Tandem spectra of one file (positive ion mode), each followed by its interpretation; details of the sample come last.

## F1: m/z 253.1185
(253.1186, 100) <precursor>
(139.0502, 40) <C6H7N2O2+>
(235.0727, 23)
(97.0648, 17) <C6H9O+>
(70.0654, 12) <C4H8N+>
(123.0442, 9) <C7H7O2+>
(235.1076, 8) <C12H15N2O3+ loss of H2O>
(207.0653, 8) <C11H11O4+ loss of CH6N2>
(179.0710, 7) <C10H11O3+ loss of C2H6N2O>
(161.0594, 6) <C10H9O2+ loss of C2H8N2O2>
(150.0911, 5) <C9H12NO+>
(201.0968, 5)
(121.0401, 4) <C6H5N2O+>
(155.0706, 4) <C8H11O3+ loss of C4H6N2O>
(140.0468, 4) <C7H8O3+•>
(172.7857, 4)
(62.0075, 4)
-> Ion C12H17N2O4+, likely [M+H]+ of C12H16N2O4; structure open. (p = 0.95). Elutes at 0.5 min.

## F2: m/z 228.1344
(70.0655, 100) <C4H8N+>
(182.0927, 32) <C8H12N3O2+ loss of C2H6O>
(210.1262, 24)
(154.0979, 12) <C7H12N3O+ loss of C3H6O2>
(71.0495, 8) <C4H7O+>
(170.1184, 8) <C9H16NO2+ loss of CH2N2O>
(86.0968, 6) <C5H12N+>
(168.0746, 6)
(136.0756, 6) <C8H10NO+ loss of C2H8N2O2>
(210.0761, 5)
(106.8474, 5)
(115.0865, 5) <C5H11N2O+>
(210.1421, 5)
(211.8925, 4)
(104.0242, 4)
(87.0446, 4) <C4H7O2+>
(58.0400, 4)
-> Ion C10H18N3O3+, likely [M+H]+ of C10H17N3O3; structure open. (p = 0.74). Elutes at 0.5 min.

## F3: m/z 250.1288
(125.0963, 100) <C8H13O+>
(107.0857, 57) <C8H11+>
(215.0927, 42) <C10H15O5+ loss of H2O + NH3>
(169.0861, 19) <C9H13O3+ loss of CH7NO3>
(197.0818, 16) <C10H13O4+ loss of 2 H2O + NH3>
(232.1548, 14)
(232.1337, 14)
(143.1065, 13) <C8H15O2+>
(97.0646, 9) <C6H9O+>
(95.0494, 8) <C6H7O+>
(242.1298, 8)
(127.0745, 8) <C7H11O2+>
(192.8853, 6)
(50.0270, 5)
-> Ion C10H20NO6+, likely [M+NH4]+ of C10H16O6; structure open. (p = 0.97). Elutes at 0.5 min.

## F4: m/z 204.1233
(141.0912, 100) <C8H13O2+ loss of CH5NO2>
(169.0862, 81) <C9H13O3+ loss of H2O + NH3>
(109.0649, 40)
(187.0967, 36) <C9H15O4+ loss of NH3>
(81.0701, 35) <C6H9+>
(127.0755, 28) <C7H11O2+ loss of C2H7NO2>
(123.0806, 15)
(99.0806, 15)
(151.0755, 13) <C9H11O2+ loss of 2 H2O + NH3>
(95.0857, 6)
(60.0449, 4)
(97.0649, 3)
(110.0684, 3)
(84.0446, 2)
(96.0445, 2)
-> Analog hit: gamma-Octanolactone | CCCCC1CCC(=O)O1 | [M+NH4]+ | delta +43.9898 | +CO2. Formula C9H14O4, [M+NH4]+. Suggests a carboxyl group added. The link is tentative. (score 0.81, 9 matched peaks). Elutes at 0.6 min.

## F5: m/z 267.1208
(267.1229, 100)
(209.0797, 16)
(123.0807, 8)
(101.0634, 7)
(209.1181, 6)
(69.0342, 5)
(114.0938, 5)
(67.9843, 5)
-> Unknown. Elutes at 0.6 min.

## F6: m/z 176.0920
(141.0547, 100) <C7H9O3+ loss of H2O + NH3>
(113.0599, 59) <C6H9O2+ loss of CH5NO2>
(159.0654, 46) <C7H11O4+ loss of NH3>
(159.0769, 15)
(70.0656, 10)
(71.0494, 8) <C4H7O+>
(113.0713, 7)
(99.0444, 7) <C5H7O2+ loss of C2H7NO2>
(125.0026, 6)
(95.0492, 5) <C6H7O+ loss of CH7NO3>
(70.8867, 5)
(115.0864, 4)
(158.9754, 4)
-> Ion C7H14NO4+, likely [M+NH4]+ of C7H10O4; structure open. (p = 0.93). Elutes at 0.7 min.

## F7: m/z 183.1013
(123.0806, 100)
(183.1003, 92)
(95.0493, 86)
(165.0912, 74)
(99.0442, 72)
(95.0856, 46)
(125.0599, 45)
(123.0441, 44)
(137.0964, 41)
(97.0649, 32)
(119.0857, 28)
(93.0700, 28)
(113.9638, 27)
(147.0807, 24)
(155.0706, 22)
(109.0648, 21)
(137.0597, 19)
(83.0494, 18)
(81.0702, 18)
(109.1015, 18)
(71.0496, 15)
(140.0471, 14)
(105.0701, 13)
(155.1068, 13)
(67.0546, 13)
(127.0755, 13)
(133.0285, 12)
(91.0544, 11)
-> No confident match or formula. Elutes at 0.9 min.

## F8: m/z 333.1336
(167.0705, 100) <C9H11O3+>
(137.0600, 73) <C8H9O2+>
(312.7841, 13)
(303.1230, 5) <C17H19O5+ loss of CH2O>
(132.9275, 4)
(76.0829, 4)
(76.0425, 4)
-> The ion is C18H21O6+. (p = 1.00). Elutes at 1.3 min.

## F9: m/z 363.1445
(167.0705, 100) <C9H11O3+>
(312.8102, 14)
(123.0438, 11) <C7H7O2+>
(312.8471, 10)
(181.0489, 9) <C9H9O4+>
(191.0703, 7) <C11H11O3+>
(61.0696, 6)
-> Ion C19H23O7+, likely [M+H]+ of C19H22O7; structure open. (p = 0.95). Elutes at 1.5 min.

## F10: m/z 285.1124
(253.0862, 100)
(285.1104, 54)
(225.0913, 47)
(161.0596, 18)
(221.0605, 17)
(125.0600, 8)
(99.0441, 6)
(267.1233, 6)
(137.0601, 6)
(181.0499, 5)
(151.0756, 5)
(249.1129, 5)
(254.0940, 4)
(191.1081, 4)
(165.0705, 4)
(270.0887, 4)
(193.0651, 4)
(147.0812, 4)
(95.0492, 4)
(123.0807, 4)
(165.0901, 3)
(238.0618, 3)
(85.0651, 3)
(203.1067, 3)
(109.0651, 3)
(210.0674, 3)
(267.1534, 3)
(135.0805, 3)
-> No confident match or formula. Elutes at 1.9 min.

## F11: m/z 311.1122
(221.0813, 100) <C12H13O4+ loss of C3H6O3>
(197.0814, 58) <C10H13O4+>
(236.0687, 47) <C12H12O5+•>
(251.0920, 35) <C13H15O5+ loss of C2H4O2>
(206.0575, 34) <C11H10O4+•>
(311.1102, 28) <precursor>
(223.0975, 20) <C12H15O4+ loss of C3H4O3>
(192.0781, 20) <C11H12O3+•>
(103.0393, 18) <C4H7O3+>
(247.0956, 18)
(275.0915, 14) <C15H15O5+ loss of 2 H2O>
(249.0791, 14)
(163.0767, 13)
(209.0813, 13) <C11H13O4+>
(195.1018, 12) <C11H15O3+>
(91.8884, 12)
(97.0286, 11) <C5H5O2+>
(194.0591, 11)
(127.1131, 10)
(70.0912, 9)
(61.0290, 9) <C2H5O2+>
-> The ion is C15H19O7+. (p = 0.99). Elutes at 2.0 min.

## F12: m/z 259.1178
(139.0756, 100) <C8H11O2+>
(167.0706, 31) <C9H11O3+ loss of C3H8O3>
(185.0810, 29) <C9H13O4+ loss of C3H6O2>
(121.0651, 27) <C8H9O+>
(259.1180, 26) <precursor>
(93.0701, 25) <C7H9+>
(95.0495, 20) <C6H7O+>
(111.0806, 17) <C7H11O+>
(153.0552, 15) <C8H9O3+>
(57.0341, 15) <C3H5O+>
(123.0804, 13)
(97.0285, 12) <C5H5O2+>
(125.0599, 11) <C7H9O2+>
(98.9755, 11)
(75.0445, 11) <C3H7O2+>
(99.0440, 10) <C5H7O2+>
(143.0018, 10)
(101.0598, 9) <C5H9O2+>
(163.1125, 8) <C11H15O+ loss of CH4O5>
(137.0963, 8) <C9H13O+>
(202.0496, 8)
(79.0546, 8) <C6H7+>
(165.0916, 8) <C10H13O2+ loss of C2H6O4>
(158.9967, 7)
(195.1020, 7) <C11H15O3+ loss of CH2O2 + H2O>
(71.0495, 7) <C4H7O+>
(169.0497, 7) <C8H9O4+ loss of C4H10O2>
(181.0845, 7)
-> Ion C12H19O6+, likely [M+H]+ of C12H18O6; structure open. (p = 0.82). Elutes at 2.0 min.

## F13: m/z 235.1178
(143.0705, 100) <C7H11O3+ loss of C3H8O3>
(69.0703, 40) <C5H9+>
(217.1069, 35) <C10H17O5+ loss of H2O>
(125.0596, 23) <C7H9O2+>
(161.0810, 22) <C7H13O4+ loss of C3H6O2>
(97.0650, 16) <C6H9O+>
(140.0790, 9)
(115.0756, 9) <C6H11O2+>
(79.0546, 6) <C6H7+>
(175.0759, 6)
(199.0968, 6) <C10H15O4+ loss of 2 H2O>
(57.0341, 5) <C3H5O+>
(217.0871, 5)
(73.0651, 4)
(187.0756, 4)
(112.0841, 3)
(99.0443, 3)
(111.0805, 3)
(159.0808, 3)
(139.0759, 3)
(95.0494, 3)
(131.1510, 2)
(107.0857, 2)
(158.0889, 2)
(121.1002, 2)
-> Ion C10H19O6+, likely [M+H]+ of C10H18O6; structure open. Class: Hydroxy acids and derivatives. (p = 0.99). Elutes at 2.1 min.
Possible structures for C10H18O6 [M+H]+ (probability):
- 12% 7-(2,3-dihydroxypropoxy)-7-oxoheptanoic acid, O=C(O)CCCCCC(=O)OCC(O)CO (in silico)
- 5% O=C(O)CCCCCC(=O)OC(CO)CO (in silico)
- 3% CC(CC(C)C(=O)OC(CO)CO)C(=O)O
- 80% none of these

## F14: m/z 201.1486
(97.0650, 100) <C6H9O+>
(99.0806, 80) <C6H11O+>
(71.0496, 64) <C4H7O+>
(95.0857, 58) <C7H11+>
(73.0652, 53) <C4H9O+>
(183.1381, 53) <C11H19O2+ loss of H2O>
(93.0701, 37) <C7H9+>
(99.0442, 35) <C5H7O2+>
(183.1022, 24)
(81.0701, 23) <C6H9+>
(137.1326, 20)
(165.1279, 17) <C11H17O+ loss of 2 H2O>
(85.0650, 16) <C5H9O+>
(137.0964, 16) <C9H13O+ loss of C2H8O2>
(153.1278, 15) <C10H17O+ loss of CH4O2>
(127.0754, 14) <C7H11O2+ loss of C4H10O>
(147.1168, 14)
(165.0913, 13)
(67.0547, 13) <C5H7+>
(155.1066, 12) <C9H15O2+ loss of C2H6O>
(95.0493, 12) <C6H7O+>
(105.0702, 11)
(123.0807, 11)
(111.0804, 9) <C7H11O+ loss of C4H10O2>
(55.0548, 9) <C4H7+>
(107.0856, 9) <C8H11+ loss of C3H10O3>
(109.1013, 8) <C8H13+ loss of C3H8O3>
(141.0915, 7) <C8H13O2+ loss of C3H8O>
-> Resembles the [M+H]+ spectrum of 5-Dodecanolide (CCCCCCCC1CCCC(=O)O1, m/z 199.1693); the precursor differs by +O -CH2. That gives C11H20O3 ([M+H]+). The link is tentative. Elutes at 2.1 min.

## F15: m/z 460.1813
(127.0391, 100) <C6H7O3+>
(263.0916, 46) <C14H15O5+>
(187.0755, 26) <C12H11O2+>
(159.0806, 25) <C11H11O+>
(69.0339, 23) <C4H5O+>
(281.1031, 21) <C14H17O6+>
(219.1017, 12) <C13H15O3+>
(312.9484, 9)
(312.9179, 9)
(85.0287, 8) <C4H5O2+>
(97.0286, 8) <C5H5O2+>
(275.0221, 6)
(218.1949, 6)
(176.8702, 5)
-> Ion C20H30NO11+, likely [M+NH4]+ of C20H26O11; structure open. (p = 0.96). Elutes at 2.2 min.

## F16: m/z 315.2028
(315.2035, 100) <precursor>
(141.0911, 61) <C8H13O2+>
(175.1192, 33) <C6H15N4O2+>
(158.0927, 27) <C6H12N3O2+>
(153.0182, 18) <C7H5O4+>
(70.0656, 15) <C4H8N+>
(212.1650, 13) <C12H22NO2+>
(116.0708, 12) <C5H10NO2+>
(112.0870, 9) <C5H10N3+>
(60.0562, 8)
(99.0443, 7) <C5H7O2+>
(123.0804, 7)
(149.0596, 7) <C9H9O2+>
(115.0868, 7) <C5H11N2O+>
(95.0859, 6) <C7H11+>
(95.0491, 6) <C6H7O+>
(81.0702, 6) <C6H9+>
(237.1604, 6) <C13H21N2O2+ loss of CH6N2O2>
(280.1671, 5)
(85.0287, 5) <C4H5O2+>
(297.1935, 5) <C14H25N4O3+ loss of H2O>
(71.0496, 4) <C4H7O+>
(130.0979, 4) <C5H12N3O+>
(297.1331, 4)
(111.0440, 4) <C6H7O2+>
(125.0598, 4) <C7H9O2+>
(304.6848, 3)
(83.0494, 3) <C5H7O+>
-> Ion C14H27N4O4+, likely [M+H]+ of C14H26N4O4; structure open. Class: Carboxylic acids and derivatives. (p = 0.96). Elutes at 2.2 min.
Possible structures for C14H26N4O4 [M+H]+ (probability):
- 13% CCCCC(=O)CCC(=O)NC(CCCNC(=N)N)C(=O)O (in silico)
- 4% CCCCCC(=O)CC(=O)NC(CCCNC(=N)N)C(=O)O (in silico)
- 3% CCCC(=O)CCCC(=O)NC(CCCNC(=N)N)C(=O)O (in silico)
- 80% none of these

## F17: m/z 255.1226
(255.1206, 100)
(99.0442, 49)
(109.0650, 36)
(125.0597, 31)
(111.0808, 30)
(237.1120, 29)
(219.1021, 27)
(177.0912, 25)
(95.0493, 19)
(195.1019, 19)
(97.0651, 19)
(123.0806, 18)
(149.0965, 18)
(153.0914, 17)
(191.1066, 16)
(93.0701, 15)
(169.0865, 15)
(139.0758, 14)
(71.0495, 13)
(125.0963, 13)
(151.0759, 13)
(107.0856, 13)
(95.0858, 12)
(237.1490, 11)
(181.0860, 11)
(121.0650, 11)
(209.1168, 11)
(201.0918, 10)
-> No annotation. Elutes at 2.4 min.

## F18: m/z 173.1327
(173.1328, 100) <precursor>
(131.0857, 86) <C10H11+ loss of C3H6>
(113.0595, 31)
(145.1017, 20) <C11H13+ loss of C2H4>
(95.0857, 18) <C7H11+ loss of C6H6>
(81.0701, 15) <C6H9+ loss of C7H8>
(69.0703, 12) <C5H9+>
(155.1068, 11)
(131.0490, 10)
(71.0495, 10)
(85.0650, 9)
(127.0754, 8)
(67.0548, 7) <C5H7+>
(109.0651, 7)
(158.1090, 7)
(137.0966, 7)
(95.0493, 7)
(93.0703, 6) <C7H9+ loss of C6H8>
(97.0648, 6)
(119.0858, 5) <C9H11+ loss of C4H6>
(55.0548, 5) <C4H7+>
(137.0597, 4)
(99.0440, 4)
(111.0444, 4)
(100.1120, 4)
(86.0419, 4)
-> The ion is C13H17+. (p = 0.99). Elutes at 2.4 min.

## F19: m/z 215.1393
(95.0856, 100) <C7H11+>
(215.1402, 88) <precursor>
(155.1068, 80) <C9H15O2+ loss of CH4N2O>
(61.0402, 34)
(154.1228, 22) <C9H16NO+ loss of CH3NO2>
(151.1119, 14)
(85.0399, 13) <C3H5N2O+>
(109.1013, 13) <C8H13+>
(179.1070, 11)
(67.0547, 10) <C5H7+>
(71.0132, 9) <C3H3O2+>
(99.0443, 9) <C5H7O2+>
(123.0805, 8)
(137.0963, 7) <C9H13O+ loss of CH6N2O2>
(197.1180, 7)
(101.0597, 7) <C5H9O2+>
(93.0700, 7) <C7H9+>
(133.1012, 6)
(71.0495, 6) <C4H7O+>
(111.0805, 6) <C7H11O+>
(57.0340, 6) <C3H5O+>
(55.0548, 5) <C4H7+>
(119.0858, 5) <C9H11+ loss of CH8N2O3>
(126.1280, 5) <C8H16N+ loss of C2H3NO3>
(70.0291, 5) <C3H4NO+>
(97.0647, 4) <C6H9O+>
(109.0646, 4) <C7H9O+>
(81.0699, 4) <C6H9+>
-> Ion C10H19N2O3+, likely [M+H]+ of C10H18N2O3; structure open. (p = 0.93). Elutes at 2.4 min.
Possible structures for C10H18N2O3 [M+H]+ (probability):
- 33% Dethiobiotin, CC1NC(=O)NC1CCCCCC(=O)O
- 67% none of these

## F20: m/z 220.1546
(185.1174, 100) <C10H17O3+ loss of H2O + NH3>
(121.1013, 49) <C9H13+ loss of CH9NO4>
(167.1068, 32) <C10H15O2+ loss of 2 H2O + NH3>
(139.1119, 24) <C9H15O+ loss of CH7NO3>
(123.1169, 15) <C9H15+ loss of CH7NO4>
(81.0702, 10) <C6H9+>
(71.0495, 9) <C4H7O+>
(125.0598, 5) <C7H9O2+ loss of C3H13NO2>
(149.0959, 4)
(95.0857, 3)
(107.0856, 2)
(99.0441, 2)
-> Ion C10H22NO4+, likely [M+NH4]+ of C10H18O4; structure open. (p = 0.98). Elutes at 2.4 min.

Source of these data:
Organism or sample type: Homo sapiens
MS platform: Q Exactive
Study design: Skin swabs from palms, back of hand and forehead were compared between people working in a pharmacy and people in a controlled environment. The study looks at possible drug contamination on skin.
Material: skin swab
Title: Pharm vs Control Skin study
Tags: Skin, Metabolomics, Drugs
Repository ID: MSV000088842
